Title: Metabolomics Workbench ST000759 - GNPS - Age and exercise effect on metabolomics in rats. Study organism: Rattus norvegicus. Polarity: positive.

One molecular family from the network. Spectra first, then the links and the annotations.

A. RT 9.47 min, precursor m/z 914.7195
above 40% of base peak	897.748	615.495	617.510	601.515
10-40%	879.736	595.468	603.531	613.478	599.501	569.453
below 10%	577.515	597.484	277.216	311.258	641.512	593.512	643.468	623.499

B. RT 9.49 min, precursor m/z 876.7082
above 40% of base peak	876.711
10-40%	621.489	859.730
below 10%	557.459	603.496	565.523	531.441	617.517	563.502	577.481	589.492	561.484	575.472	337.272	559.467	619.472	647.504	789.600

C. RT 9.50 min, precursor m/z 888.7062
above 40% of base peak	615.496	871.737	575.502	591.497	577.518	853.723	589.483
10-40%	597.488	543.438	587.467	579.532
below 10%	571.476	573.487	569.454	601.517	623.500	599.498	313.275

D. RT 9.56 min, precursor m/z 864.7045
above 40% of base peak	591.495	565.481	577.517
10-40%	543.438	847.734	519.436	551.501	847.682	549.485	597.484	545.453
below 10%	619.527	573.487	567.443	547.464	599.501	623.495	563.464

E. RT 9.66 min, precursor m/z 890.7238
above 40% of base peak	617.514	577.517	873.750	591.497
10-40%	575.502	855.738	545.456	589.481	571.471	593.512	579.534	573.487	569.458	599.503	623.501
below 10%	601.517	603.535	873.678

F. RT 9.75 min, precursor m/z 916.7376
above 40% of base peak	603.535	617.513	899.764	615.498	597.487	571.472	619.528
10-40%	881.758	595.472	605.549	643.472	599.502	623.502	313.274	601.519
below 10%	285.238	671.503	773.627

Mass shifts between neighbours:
F - A: 2.018 (+H2)
F - C: 28.031 (+C2H4)
A - E: 23.996 (+C2)
A - B: 38.011 (+C3H2)
E - D: 26.019 (+C2H2)

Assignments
F: [M+NH4]+ of TG 56:10, C59H94O6 (rule-based lipid annotation).
A: triacylglycerol; TG 56:11; C59H92O6; [M+NH4]+.
C: Tentative composition C57H94NO6+.
E: Lipid: TG 54:9 (C57H92O6, [M+NH4]+).
B: The ion is C56H94NO6+. Class: Glycerolipids.
D: Tentative composition C55H94NO6+.
